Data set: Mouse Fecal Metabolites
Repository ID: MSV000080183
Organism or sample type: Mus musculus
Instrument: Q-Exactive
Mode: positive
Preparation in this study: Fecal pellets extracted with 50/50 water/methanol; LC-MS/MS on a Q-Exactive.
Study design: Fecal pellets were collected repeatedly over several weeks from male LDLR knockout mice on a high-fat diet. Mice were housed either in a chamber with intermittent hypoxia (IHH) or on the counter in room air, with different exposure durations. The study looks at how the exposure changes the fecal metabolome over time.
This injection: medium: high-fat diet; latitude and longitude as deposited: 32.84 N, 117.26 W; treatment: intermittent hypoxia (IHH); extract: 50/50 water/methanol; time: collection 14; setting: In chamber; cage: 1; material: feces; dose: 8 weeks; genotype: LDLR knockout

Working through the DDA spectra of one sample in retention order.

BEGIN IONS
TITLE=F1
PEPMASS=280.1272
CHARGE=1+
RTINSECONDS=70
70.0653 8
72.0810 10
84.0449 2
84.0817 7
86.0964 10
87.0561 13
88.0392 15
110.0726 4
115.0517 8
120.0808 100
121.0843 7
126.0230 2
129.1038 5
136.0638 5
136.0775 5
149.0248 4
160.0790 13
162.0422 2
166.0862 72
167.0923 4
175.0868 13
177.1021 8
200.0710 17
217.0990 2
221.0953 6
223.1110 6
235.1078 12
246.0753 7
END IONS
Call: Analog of Asp-Phe (NC(CC(=O)O)C(=O)NC(Cc1ccccc1)C(=O)O); mass difference -0.9840, +HN -O. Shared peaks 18, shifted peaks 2. Likely C13H17N3O4, observed as [M+H]+. Treat the relationship as a lead only.
Annotated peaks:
- 235.1078: C12H15N2O3+ (loss of CH3NO)
- 200.0710: C12H10NO2+ (loss of CH8N2O2)
- 175.0868: C10H11N2O+
- 166.0862: C9H12NO2+
- 120.0808: C8H10N+
- 88.0392: C3H6NO2+
- 87.0561: C3H7N2O+

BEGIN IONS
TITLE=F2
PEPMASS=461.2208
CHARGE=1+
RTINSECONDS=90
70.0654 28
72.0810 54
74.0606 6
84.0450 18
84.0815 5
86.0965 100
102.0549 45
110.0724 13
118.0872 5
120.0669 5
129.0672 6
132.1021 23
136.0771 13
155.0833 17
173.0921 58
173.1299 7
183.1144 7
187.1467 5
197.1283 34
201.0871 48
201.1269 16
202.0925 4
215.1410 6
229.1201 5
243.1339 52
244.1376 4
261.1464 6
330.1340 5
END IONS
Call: Ion C19H33N4O9+, likely [M+H]+ of C19H32N4O9; structure open.
Annotated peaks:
- 330.1340: C18H20NO5+
- 243.1339: C11H19N2O4+
- 201.1269: C14H17O+
- 201.0871: C8H13N2O4+
- 197.1283: C10H17N2O2+
- 173.0921: C7H13N2O3+
- 132.1021: C6H14NO2+
- 118.0872: C5H12NO2+
- 102.0549: C4H8NO2+
- 86.0965: C5H12N+
- 84.0815: C5H10N+
- 84.0450: C4H6NO+
- 74.0606: C3H8NO+
- 72.0810: C4H10N+
- 70.0654: C4H8N+

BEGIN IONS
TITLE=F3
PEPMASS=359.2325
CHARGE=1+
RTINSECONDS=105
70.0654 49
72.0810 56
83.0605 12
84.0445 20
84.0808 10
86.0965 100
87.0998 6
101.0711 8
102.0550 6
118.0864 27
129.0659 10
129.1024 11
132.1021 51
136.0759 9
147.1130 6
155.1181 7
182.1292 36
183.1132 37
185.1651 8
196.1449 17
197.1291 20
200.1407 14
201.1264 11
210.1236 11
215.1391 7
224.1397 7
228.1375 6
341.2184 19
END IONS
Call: C21H31N2O3+ fits the precursor and fragments; [M+H]+ of C21H30N2O3. Structure not assigned.
Annotated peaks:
- 228.1375: C15H18NO+
- 215.1391: C10H19N2O3+
- 201.1264: C14H17O+
- 197.1291: C10H17N2O2+
- 185.1651: C10H21N2O+
- 183.1132: C9H15N2O2+
- 155.1181: C8H15N2O+
- 147.1130: C6H15N2O2+
- 136.0759: C8H10NO+
- 132.1021: C6H14NO2+
- 129.1024: C6H13N2O+
- 129.0659: C5H9N2O2+
- 118.0864: C5H12NO2+
- 102.0550: C4H8NO2+
- 101.0711: C4H9N2O+
- 86.0965: C5H12N+
- 84.0808: C5H10N+
- 84.0445: C4H6NO+
- 83.0605: C4H7N2+
- 72.0810: C4H10N+
- 70.0654: C4H8N+

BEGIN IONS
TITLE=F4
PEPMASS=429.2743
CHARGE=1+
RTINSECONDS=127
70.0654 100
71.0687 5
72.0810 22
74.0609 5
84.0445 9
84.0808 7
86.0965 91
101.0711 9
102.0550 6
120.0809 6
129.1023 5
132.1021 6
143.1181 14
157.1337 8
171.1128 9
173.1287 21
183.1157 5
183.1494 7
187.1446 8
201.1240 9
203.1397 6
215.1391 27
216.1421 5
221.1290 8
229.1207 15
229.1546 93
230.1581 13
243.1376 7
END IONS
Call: Ion C20H37N4O6+, likely [M+H]+ of C20H36N4O6; structure open.
Annotated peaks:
- 229.1546: C11H21N2O3+
- 229.1207: C13H15N3O+•
- 221.1290: C12H17N2O2+
- 215.1391: C10H19N2O3+
- 203.1397: C9H19N2O3+
- 201.1240: C9H17N2O3+
- 187.1446: C9H19N2O2+
- 183.1494: C10H19N2O+
- 173.1287: C8H17N2O2+
- 171.1128: C8H15N2O2+
- 157.1337: C8H17N2O+
- 143.1181: C7H15N2O+
- 132.1021: C6H14NO2+
- 129.1023: C6H13N2O+
- 120.0809: C8H10N+
- 102.0550: C4H8NO2+
- 101.0711: C4H9N2O+
- 86.0965: C5H12N+
- 84.0808: C5H10N+
- 84.0445: C4H6NO+
- 74.0609: C3H8NO+
- 72.0810: C4H10N+
- 70.0654: C4H8N+
Ranked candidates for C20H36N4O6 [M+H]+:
- CCC(C)C(NC(=O)C1CCCN1C(=O)C(NC(=O)C(N)C(C)O)C(C)C)C(=O)O (in silico): 0.09
- CC(C)CC(NC(=O)C1CCCN1C(=O)C(NC(=O)C(N)C(C)O)C(C)C)C(=O)O (in silico): 0.03
- none of these: 0.88

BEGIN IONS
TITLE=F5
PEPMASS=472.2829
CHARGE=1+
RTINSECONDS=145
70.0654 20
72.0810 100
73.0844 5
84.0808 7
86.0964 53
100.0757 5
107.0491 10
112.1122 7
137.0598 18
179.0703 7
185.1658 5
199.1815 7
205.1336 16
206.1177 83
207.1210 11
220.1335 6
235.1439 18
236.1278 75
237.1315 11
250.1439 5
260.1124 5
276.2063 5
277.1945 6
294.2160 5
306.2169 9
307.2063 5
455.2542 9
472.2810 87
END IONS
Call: Ion C26H38N3O5+, likely [M+H]+ of C26H37N3O5; structure open. Likely class: Phenols.
Annotated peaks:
- 472.2810: C26H38N3O5+ precursor
- 455.2542: C26H35N2O5+ (loss of NH3)
- 307.2063: C22H27O+
- 306.2169: C17H28N3O2+
- 294.2160: C16H28N3O2+
- 277.1945: C21H25+
- 276.2063: C16H26N3O+
- 250.1439: C14H20NO3+
- 236.1278: C13H18NO3+
- 235.1439: C13H19N2O2+
- 220.1335: C13H18NO2+
- 206.1177: C12H16NO2+
- 205.1336: C12H17N2O+
- 199.1815: C11H23N2O+
- 185.1658: C10H21N2O+
- 179.0703: C10H11O3+
- 137.0598: C8H9O2+
- 112.1122: C7H14N+
- 107.0491: C7H7O+
- 100.0757: C5H10NO+
- 86.0964: C5H12N+
- 84.0808: C5H10N+
- 72.0810: C4H10N+
- 70.0654: C4H8N+
Ranked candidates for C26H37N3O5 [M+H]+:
- COc1cc(CCC(=O)NCCCN(CCCCN)C(=O)CCc2ccc(O)cc2)ccc1O (in silico): 0.12
- COc1cc(CCC(=O)N(CCCCN)CCCNC(=O)CCc2ccc(O)cc2)ccc1O (in silico): 0.05
- none of these: 0.83

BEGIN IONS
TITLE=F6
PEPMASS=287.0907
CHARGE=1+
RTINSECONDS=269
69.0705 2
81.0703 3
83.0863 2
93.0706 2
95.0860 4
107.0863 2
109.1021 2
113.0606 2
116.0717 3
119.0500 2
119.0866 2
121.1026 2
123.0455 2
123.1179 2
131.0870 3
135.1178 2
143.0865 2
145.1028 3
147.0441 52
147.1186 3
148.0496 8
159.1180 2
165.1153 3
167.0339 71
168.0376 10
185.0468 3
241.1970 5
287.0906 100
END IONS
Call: Ion formula C16H15O5+; adduct and structure open. Possibly formed in the source.
Annotated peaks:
- 287.0906: C16H15O5+ precursor
- 167.0339: C8H7O4+
- 147.0441: C9H7O2+

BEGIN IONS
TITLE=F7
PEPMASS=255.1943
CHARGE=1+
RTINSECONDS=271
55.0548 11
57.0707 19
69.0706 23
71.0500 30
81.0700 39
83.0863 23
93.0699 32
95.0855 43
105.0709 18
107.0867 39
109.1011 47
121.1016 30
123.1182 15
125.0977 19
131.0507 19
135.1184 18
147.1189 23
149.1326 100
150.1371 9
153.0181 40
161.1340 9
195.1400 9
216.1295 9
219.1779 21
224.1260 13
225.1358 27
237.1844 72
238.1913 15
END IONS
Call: Tentative composition C15H27O3+.
Annotated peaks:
- 237.1844: C15H25O2+ (loss of H2O)
- 149.1326: C11H17+
- 121.1016: C9H13+
- 109.1011: C8H13+
- 105.0709: C8H9+
- 95.0855: C7H11+
- 93.0699: C7H9+
- 83.0863: C6H11+
- 81.0700: C6H9+
- 71.0500: C4H7O+
- 69.0706: C5H9+
- 57.0707: C4H9+
- 55.0548: C4H7+

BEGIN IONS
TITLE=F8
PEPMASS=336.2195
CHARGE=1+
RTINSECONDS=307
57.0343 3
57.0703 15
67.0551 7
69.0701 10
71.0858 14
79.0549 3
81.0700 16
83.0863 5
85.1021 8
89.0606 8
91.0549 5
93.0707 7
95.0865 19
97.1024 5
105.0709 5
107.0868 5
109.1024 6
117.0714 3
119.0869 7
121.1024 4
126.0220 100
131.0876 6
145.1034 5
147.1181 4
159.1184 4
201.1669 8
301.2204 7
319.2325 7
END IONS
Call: Level 3: related to FA 14:1 amide of taurine, with +H2 (+2.0157 Da). (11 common, 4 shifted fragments) Formula C16H33NO4S, [M+H]+. The scaffold is a hypothesis.
Annotated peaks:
- 126.0220: C2H8NO3S+
- 95.0865: C7H11+
- 93.0707: C7H9+
- 91.0549: C7H7+
- 85.1021: C6H13+
- 83.0863: C6H11+
- 81.0700: C6H9+
- 79.0549: C6H7+
- 71.0858: C5H11+
- 69.0701: C5H9+
- 67.0551: C5H7+
- 57.0703: C4H9+
- 57.0343: C3H5O+
